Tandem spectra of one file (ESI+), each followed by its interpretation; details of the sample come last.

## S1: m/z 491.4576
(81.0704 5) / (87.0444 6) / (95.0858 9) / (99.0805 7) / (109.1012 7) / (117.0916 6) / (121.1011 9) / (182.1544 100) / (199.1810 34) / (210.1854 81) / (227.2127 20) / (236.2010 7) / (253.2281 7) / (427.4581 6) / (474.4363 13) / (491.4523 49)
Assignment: Ion formula probably C31H59N2O2+. Estimated probability 0.52. It comes off at 12.2 min.
Peak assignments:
81.0704: C6H9+
87.0444: C4H7O2+
95.0858: C7H11+
99.0805: C6H11O+
109.1012: C8H13+
117.0916: C6H13O2+
121.1011: C9H13+
182.1544: C11H20NO+
199.1810: C11H23N2O+
210.1854: C13H24NO+
227.2127: C13H27N2O+
236.2010: C15H26NO+
253.2281: C15H29N2O+
491.4523: C31H59N2O2+ precursor

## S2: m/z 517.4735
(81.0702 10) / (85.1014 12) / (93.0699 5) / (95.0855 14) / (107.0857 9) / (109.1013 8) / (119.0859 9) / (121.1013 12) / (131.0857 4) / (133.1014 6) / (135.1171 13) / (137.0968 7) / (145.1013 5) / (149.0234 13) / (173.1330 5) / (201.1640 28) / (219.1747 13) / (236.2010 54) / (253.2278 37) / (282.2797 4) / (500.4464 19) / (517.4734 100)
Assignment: Ion formula probably C33H61N2O2+. Estimated probability 0.72. It comes off at 12.2 min.
Peak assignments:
81.0702: C6H9+
85.1014: C6H13+
93.0699: C7H9+
95.0855: C7H11+
107.0857: C8H11+
109.1013: C8H13+
119.0859: C9H11+
121.1013: C9H13+
131.0857: C10H11+
133.1014: C10H13+
135.1171: C10H15+
137.0968: C9H13O+
145.1013: C11H13+
173.1330: C13H17+
201.1640: C15H21+
219.1747: C15H23O+
236.2010: C15H26NO+
253.2278: C15H29N2O+
282.2797: C18H36NO+
500.4464: C33H58NO2+ loss of NH3
517.4734: C33H61N2O2+ precursor

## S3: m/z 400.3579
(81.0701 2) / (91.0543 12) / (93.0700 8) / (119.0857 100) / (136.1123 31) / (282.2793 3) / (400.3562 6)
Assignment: Composition C27H46NO+; not identified further. Estimated probability 1.00. It comes off at 12.3 min.
Peak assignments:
91.0543: C7H7+
93.0700: C7H9+
119.0857: C9H11+
136.1123: C9H14N+
400.3562: C27H46NO+ precursor

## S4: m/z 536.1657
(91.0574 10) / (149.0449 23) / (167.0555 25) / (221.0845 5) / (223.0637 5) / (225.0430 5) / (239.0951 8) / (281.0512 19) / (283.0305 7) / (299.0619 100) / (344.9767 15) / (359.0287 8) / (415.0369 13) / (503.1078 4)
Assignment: No confident match or formula. It comes off at 12.3 min.

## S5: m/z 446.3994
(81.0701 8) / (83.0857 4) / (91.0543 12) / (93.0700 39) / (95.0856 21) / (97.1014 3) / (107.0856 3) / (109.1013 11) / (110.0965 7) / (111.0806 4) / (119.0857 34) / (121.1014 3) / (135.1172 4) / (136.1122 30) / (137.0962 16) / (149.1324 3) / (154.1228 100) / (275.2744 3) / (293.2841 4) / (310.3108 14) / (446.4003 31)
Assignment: Composition C29H52NO2+; not identified further. Estimated probability 0.95. It comes off at 12.3 min.
Peak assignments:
81.0701: C6H9+
91.0543: C7H7+
93.0700: C7H9+
95.0856: C7H11+
109.1013: C8H13+
110.0965: C7H12N+
119.0857: C9H11+
136.1122: C9H14N+
137.0962: C9H13O+
154.1228: C9H16NO+
310.3108: C20H40NO+ loss of C9H12O
446.4003: C29H52NO2+ precursor

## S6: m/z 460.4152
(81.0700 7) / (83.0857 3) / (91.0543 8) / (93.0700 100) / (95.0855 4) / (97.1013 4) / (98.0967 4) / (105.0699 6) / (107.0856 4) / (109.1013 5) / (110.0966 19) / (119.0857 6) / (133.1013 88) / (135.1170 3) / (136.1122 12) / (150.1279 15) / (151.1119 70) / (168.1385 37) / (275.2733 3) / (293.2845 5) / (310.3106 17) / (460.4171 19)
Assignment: Composition C30H54NO2+; not identified further. Estimated probability 0.97. It comes off at 12.4 min.
Peak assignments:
81.0700: C6H9+
91.0543: C7H7+
93.0700: C7H9+
95.0855: C7H11+
97.1013: C7H13+
105.0699: C8H9+
109.1013: C8H13+
110.0966: C7H12N+
119.0857: C9H11+
133.1013: C10H13+
136.1122: C9H14N+
150.1279: C10H16N+
151.1119: C10H15O+
168.1385: C10H18NO+
293.2845: C20H37O+ loss of C10H17NO
310.3106: C20H40NO+ loss of C10H14O
460.4171: C30H54NO2+ precursor

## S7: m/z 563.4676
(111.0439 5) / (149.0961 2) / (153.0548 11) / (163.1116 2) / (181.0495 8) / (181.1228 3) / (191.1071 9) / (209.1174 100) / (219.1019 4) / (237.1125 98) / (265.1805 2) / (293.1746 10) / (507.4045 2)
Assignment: Composition C35H63O5+; not identified further. Estimated probability 0.98. It comes off at 12.5 min.
Peak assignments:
111.0439: C6H7O2+
153.0548: C8H9O3+
181.0495: C9H9O4+
191.1071: C12H15O2+
209.1174: C12H17O3+
237.1125: C13H17O4+
293.1746: C17H25O4+

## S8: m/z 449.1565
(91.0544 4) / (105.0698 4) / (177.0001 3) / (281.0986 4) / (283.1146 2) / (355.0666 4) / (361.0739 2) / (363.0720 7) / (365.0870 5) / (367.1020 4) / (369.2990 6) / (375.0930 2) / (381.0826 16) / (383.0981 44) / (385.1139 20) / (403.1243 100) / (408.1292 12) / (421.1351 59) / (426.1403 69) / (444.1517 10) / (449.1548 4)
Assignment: Unknown. It comes off at 13.1 min.

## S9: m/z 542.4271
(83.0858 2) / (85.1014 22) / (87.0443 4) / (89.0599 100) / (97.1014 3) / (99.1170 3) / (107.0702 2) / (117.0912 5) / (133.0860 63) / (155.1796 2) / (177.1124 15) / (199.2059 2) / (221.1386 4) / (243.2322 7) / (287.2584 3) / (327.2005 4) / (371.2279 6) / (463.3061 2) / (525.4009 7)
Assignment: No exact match. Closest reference: Polidocanol, CCCCCCCCCCCCOCCOCCOCCOCCOCCOCCOCCOCCOCCO ([M+NH4]+ 600.4681), shifted by -58.0419 (-C3H6O). Ion C27H60NO9+, neutral C27H56O9. The link is tentative. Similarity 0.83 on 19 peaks. It comes off at 13.1 min.
Peak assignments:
83.0858: C6H11+
85.1014: C6H13+
87.0443: C4H7O2+
89.0599: C4H9O2+
97.1014: C7H13+
99.1170: C7H15+
107.0702: C4H11O3+
117.0912: C6H13O2+
133.0860: C6H13O3+
155.1796: C11H23+
177.1124: C8H17O4+
199.2059: C13H27O+
221.1386: C10H21O5+
243.2322: C15H31O2+
371.2279: C16H35O9+ loss of C11H25N
525.4009: C27H57O9+ loss of NH3

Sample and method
Source given for the study: environmental samples
Mass spectrometer: Q Exactive
Study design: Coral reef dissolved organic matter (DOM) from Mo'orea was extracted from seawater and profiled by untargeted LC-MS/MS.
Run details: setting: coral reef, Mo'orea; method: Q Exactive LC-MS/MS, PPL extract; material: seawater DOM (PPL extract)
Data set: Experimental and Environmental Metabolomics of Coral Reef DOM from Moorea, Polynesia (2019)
